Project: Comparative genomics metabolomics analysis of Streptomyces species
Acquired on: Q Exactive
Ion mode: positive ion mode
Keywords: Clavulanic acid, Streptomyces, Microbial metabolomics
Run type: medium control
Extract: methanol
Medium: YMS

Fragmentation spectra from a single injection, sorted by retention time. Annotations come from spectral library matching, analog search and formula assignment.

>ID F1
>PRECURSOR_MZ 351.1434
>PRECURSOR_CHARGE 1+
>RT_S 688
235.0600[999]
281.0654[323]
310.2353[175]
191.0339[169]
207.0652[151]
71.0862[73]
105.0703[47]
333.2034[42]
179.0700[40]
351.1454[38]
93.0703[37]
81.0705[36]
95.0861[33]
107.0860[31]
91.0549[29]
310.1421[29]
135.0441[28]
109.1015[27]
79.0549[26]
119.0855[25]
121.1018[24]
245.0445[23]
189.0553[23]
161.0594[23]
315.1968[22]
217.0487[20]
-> Main product ions: 281.0654 C13H13O7+, 235.0600 C12H11O5+. Likely formula C18H22O7 ([M+H]+, ion C18H23O7+). Likely class: Isocoumarins and derivatives. Estimated probability 1.00.

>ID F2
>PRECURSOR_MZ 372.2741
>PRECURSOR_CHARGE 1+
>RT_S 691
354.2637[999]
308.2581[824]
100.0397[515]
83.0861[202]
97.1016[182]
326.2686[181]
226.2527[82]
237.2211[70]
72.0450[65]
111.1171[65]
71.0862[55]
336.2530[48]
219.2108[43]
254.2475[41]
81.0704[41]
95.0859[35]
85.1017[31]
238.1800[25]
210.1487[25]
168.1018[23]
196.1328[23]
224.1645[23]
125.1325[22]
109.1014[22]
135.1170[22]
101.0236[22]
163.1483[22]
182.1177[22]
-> Main product ions: 354.2637 C20H36NO4+, 308.2581 C19H34NO2+. Likely formula C20H37NO5 ([M+H]+, ion C20H38NO5+). Estimated probability 0.99.
Possible structures for C20H37NO5 [M+H]+ (probability): CCCCCCCCCCCCCCC(NC(=O)CCC(=O)O)C(=O)O (in silico) (0.18); something else (0.82)

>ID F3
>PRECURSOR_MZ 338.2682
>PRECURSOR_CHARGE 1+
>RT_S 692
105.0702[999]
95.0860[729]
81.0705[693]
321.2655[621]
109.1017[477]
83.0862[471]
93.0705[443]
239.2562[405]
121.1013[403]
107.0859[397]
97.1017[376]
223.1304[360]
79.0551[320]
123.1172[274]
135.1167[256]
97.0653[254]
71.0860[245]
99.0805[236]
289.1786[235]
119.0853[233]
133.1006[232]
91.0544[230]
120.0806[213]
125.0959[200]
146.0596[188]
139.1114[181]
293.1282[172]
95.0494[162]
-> Fragment formulas: 109.1017 C8H13+, 105.0702 C8H9+, 95.0860 C7H11+, 93.0705 C7H9+, 83.0862 C6H11+, 81.0705 C6H9+. The ion is C20H36NO3+. Estimated probability 0.98.

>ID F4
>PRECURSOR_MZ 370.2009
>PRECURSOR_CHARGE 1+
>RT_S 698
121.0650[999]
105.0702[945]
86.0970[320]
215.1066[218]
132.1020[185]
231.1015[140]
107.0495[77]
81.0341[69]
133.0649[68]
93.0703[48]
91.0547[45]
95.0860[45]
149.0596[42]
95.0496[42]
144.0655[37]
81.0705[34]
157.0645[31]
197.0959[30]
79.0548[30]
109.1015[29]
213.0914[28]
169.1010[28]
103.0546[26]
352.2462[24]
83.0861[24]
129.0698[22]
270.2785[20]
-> Fragments: 231.1015 C14H15O3+, 215.1066 C14H15O2+, 121.0650 C8H9O+, 107.0495 C7H7O+, 105.0702 C8H9+, 81.0341 C5H5O+. The ion is C22H28NO4+. Estimated probability 0.96.

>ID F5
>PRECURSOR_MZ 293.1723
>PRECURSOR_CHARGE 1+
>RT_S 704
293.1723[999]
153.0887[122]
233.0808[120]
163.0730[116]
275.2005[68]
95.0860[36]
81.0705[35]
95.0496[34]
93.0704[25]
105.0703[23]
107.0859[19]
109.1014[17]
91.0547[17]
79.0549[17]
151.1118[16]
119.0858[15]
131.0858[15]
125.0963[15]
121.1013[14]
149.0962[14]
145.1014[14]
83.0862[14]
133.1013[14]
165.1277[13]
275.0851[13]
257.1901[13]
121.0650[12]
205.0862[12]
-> Peaks explained: 163.0730 C8H12NaO2+, 153.0887 C7H14NaO2+, 95.0860 C7H11+. Likely formula C15H26O4 ([M+Na]+, ion C15H26NaO4+). Estimated probability 0.95.

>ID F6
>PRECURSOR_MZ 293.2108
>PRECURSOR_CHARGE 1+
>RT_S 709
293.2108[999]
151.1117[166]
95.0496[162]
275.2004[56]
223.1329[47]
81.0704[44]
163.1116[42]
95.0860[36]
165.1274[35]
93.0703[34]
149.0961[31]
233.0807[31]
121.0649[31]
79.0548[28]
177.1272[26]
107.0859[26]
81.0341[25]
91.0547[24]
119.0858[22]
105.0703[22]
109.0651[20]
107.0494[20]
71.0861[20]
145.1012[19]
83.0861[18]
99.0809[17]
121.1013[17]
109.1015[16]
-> Fragments: 275.2004 C18H27O2+, 151.1117 C10H15O+, 95.0496 C6H7O+. The ion is C18H29O3+. Estimated probability 1.00.

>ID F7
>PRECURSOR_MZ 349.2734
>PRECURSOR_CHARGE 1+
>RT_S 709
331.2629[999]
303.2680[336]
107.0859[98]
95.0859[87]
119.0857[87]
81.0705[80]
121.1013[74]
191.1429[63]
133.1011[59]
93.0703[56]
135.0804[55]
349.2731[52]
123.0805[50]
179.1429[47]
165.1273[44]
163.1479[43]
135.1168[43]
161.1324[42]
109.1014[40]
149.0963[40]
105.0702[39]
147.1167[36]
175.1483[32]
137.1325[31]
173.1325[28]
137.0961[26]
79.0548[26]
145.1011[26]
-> Fragment formulas: 331.2629 C22H35O2+, 303.2680 C21H35O+, 107.0859 C8H11+, 95.0859 C7H11+. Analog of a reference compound (CC1=C(CCC(C)CC(=O)O)C2(C)CCCC(C)(C)C2C(=O)C1); mass difference +28.0313, +C2H4. Formula C22H36O3, [M+H]+. Treat the relationship as a lead only.

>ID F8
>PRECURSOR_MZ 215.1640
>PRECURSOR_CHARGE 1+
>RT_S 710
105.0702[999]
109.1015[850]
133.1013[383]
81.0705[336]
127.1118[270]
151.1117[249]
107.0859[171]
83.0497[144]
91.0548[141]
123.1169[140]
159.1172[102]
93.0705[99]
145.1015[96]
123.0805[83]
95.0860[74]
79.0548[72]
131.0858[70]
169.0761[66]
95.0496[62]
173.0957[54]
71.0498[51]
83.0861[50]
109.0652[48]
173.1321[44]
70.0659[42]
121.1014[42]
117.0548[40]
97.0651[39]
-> Fragment formulas: 109.1015 C8H13+, 105.0702 C8H9+. Likely formula C12H22O3 ([M+H]+, ion C12H23O3+). Estimated probability 0.97.

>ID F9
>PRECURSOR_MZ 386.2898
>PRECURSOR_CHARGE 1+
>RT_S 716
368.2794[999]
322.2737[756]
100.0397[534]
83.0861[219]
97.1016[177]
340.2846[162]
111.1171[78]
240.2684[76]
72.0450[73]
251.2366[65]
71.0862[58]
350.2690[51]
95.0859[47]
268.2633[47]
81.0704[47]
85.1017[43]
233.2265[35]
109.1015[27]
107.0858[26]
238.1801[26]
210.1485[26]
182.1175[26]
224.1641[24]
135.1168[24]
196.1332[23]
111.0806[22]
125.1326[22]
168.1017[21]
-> Likely formula C21H39NO5 ([M+H]+, ion C21H40NO5+). Estimated probability 1.00.

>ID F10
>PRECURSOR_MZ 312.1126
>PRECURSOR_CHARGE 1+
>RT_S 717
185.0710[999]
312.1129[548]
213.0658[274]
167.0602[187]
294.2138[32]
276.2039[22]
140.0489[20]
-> Peaks explained: 185.0710 C11H9N2O+, 167.0602 C11H7N2+. Likely formula C20H13N3O ([M+H]+, ion C20H14N3O+). Estimated probability 0.99.
Possible structures for C20H13N3O [M+H]+ (probability): (1H-Indol-3-yl)(9H-pyrido[3,4-b]indol-1-yl)methanone, O=C(c1c[nH]c2ccccc12)c1nccc2c1[nH]c1ccccc12 (0.16); Marinoquinoline F, O=C(c1c[nH]c2ccccc12)c1nc2ccccc2c2cc[nH]c12 (0.10); something else (0.74)

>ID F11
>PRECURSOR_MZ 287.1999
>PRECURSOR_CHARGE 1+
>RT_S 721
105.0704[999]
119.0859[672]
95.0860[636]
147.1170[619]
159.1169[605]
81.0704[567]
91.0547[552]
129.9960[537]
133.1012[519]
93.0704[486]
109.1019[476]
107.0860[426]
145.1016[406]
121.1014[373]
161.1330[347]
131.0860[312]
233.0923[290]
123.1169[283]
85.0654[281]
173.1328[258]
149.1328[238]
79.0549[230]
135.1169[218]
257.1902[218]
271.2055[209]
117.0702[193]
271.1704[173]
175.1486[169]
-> Fragments: 119.0859 C9H11+, 105.0704 C8H9+, 95.0860 C7H11+. The ion is C19H27O2+. Estimated probability 0.98.

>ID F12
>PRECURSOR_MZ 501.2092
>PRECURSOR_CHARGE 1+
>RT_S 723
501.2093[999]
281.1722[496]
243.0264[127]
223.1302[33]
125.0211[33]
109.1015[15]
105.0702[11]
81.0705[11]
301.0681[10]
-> Main product ions: 281.1722 C14H26NaO4+, 243.0264 C11H8NaO5+, 223.1302 C11H20NaO3+, 125.0211 C4H6NaO3+. Likely formula C25H34O9 ([M+Na]+, ion C25H34NaO9+). Estimated probability 0.95.

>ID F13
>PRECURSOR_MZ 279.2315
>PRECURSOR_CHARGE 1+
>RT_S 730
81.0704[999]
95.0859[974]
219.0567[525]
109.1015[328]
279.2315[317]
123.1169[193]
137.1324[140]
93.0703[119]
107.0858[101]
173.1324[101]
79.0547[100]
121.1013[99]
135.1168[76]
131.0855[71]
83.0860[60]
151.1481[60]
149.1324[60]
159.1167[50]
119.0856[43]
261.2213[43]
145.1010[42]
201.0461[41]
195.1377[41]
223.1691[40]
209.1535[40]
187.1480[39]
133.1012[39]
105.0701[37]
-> Main product ions: 109.1015 C8H13+, 95.0859 C7H11+, 81.0704 C6H9+. [M+H]+ of FA 18:3, C18H30O2; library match, given at the level the spectrum supports. Double-bond position and branching are not determined. Class: fatty acid.

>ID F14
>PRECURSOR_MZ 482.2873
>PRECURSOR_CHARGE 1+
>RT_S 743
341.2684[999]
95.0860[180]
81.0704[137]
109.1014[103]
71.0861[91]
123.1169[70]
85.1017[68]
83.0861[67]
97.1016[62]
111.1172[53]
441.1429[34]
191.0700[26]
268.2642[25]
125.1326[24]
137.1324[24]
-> Fragments: 341.2684 C20H37O4+, 109.1014 C8H13+, 95.0860 C7H11+, 81.0704 C6H9+. The ion is C22H45NO8P+. Likely class: Glycerophospholipids. Estimated probability 1.00.

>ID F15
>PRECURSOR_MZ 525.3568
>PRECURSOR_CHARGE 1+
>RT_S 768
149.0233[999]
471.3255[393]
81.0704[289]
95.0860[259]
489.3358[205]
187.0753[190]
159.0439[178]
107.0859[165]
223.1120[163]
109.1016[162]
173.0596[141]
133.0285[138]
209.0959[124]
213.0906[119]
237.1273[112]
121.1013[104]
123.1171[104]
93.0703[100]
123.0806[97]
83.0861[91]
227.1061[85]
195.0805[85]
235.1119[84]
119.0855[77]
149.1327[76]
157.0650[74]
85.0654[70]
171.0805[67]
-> Fragment formulas: 471.3255 C33H43O2+, 149.0233 C8H5O3+, 95.0860 C7H11+, 81.0704 C6H9+. Precursor ion composition C33H49O5+; no structure assigned.

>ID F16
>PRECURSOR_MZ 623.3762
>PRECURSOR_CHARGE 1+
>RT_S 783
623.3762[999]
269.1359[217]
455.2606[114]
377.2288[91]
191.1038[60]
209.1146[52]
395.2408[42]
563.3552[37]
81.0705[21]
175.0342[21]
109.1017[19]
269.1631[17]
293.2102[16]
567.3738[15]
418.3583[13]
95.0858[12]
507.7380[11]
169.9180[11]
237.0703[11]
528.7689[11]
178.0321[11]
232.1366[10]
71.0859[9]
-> Peaks explained: 269.1359 C12H22NaO5+, 191.1038 C10H16NaO2+. Likely formula C32H56O10 ([M+Na]+, ion C32H56NaO10+). Estimated probability 0.96.

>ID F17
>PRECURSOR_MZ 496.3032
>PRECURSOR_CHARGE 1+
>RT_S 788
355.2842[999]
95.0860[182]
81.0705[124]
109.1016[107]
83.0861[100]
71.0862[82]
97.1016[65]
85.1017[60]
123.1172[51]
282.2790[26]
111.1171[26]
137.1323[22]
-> Main product ions: 355.2842 C21H39O4+, 95.0860 C7H11+. The ion is C23H47NO8P+. Likely class: Glycerophospholipids. Estimated probability 1.00.

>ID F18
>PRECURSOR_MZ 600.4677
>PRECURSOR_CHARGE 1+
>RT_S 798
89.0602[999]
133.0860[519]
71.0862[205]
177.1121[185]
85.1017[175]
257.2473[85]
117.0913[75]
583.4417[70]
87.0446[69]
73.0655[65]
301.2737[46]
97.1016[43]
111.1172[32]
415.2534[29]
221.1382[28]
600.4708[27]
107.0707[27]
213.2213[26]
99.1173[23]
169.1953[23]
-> Assigned ions: 257.2473 C16H33O2+, 177.1121 C8H17O4+, 133.0860 C6H13O3+, 89.0602 C4H9O2+, 85.1017 C6H13+, 71.0862 C5H11+. [M+NH4]+, C30H62O10, CCCCCCCCCCCCOCCOCCOCCOCCOCCOCCOCCOCCOCCO, Polidocanol [level 2] Branching and double-bond position are not determined by this spectrum. Belongs to Organic oxygen compounds / Organooxygen compounds.

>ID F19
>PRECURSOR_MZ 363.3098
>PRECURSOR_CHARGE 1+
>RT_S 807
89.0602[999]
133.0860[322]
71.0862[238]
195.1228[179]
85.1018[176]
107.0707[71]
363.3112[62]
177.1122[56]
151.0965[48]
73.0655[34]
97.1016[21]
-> Fragment formulas: 195.1228 C8H19O5+, 151.0965 C6H15O4+, 107.0707 C4H11O3+, 85.1018 C6H13+, 71.0862 C5H11+. The ion is C20H43O5+. Likely class: Organooxygen compounds. Estimated probability 1.00.

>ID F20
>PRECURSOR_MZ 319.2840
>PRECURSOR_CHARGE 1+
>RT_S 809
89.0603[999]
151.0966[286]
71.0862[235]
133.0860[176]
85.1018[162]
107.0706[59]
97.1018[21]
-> Fragment formulas: 151.0966 C6H15O4+, 107.0706 C4H11O3+, 85.1018 C6H13+, 71.0862 C5H11+. Neutral formula C18H38O4 ([M+H]+); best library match Triethylene Glycol Monododecyl Ether, SMILES CCCCCCCCCCCCOCCOCCOCCO. Branching and double-bond position are not determined by this spectrum.

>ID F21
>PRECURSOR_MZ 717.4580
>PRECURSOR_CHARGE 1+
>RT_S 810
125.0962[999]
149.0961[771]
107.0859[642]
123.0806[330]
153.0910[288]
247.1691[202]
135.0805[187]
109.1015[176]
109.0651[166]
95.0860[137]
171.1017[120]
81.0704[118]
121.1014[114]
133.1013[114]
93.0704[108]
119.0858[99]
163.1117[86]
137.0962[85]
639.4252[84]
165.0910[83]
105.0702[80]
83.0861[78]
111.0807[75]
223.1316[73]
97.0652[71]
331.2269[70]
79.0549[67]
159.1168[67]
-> Main product ions: 149.0961 C10H13O+, 125.0962 C8H13O+. The ion is C41H65O10+. Estimated probability 0.93.

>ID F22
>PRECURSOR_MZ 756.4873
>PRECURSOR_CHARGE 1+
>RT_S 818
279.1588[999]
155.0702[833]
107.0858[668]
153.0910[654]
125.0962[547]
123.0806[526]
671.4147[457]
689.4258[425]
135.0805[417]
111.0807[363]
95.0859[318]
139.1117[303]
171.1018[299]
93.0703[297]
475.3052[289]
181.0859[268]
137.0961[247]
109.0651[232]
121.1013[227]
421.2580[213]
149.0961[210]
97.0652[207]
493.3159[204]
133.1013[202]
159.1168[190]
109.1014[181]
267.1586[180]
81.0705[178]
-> Fragments: 279.1588 C16H23O4+, 155.0702 C8H11O3+, 153.0910 C9H13O2+, 125.0962 C8H13O+, 123.0806 C8H11O+, 107.0858 C8H11+. Likely formula C40H66O12 ([M+NH4]+, ion C40H70NO12+). Estimated probability 0.90.
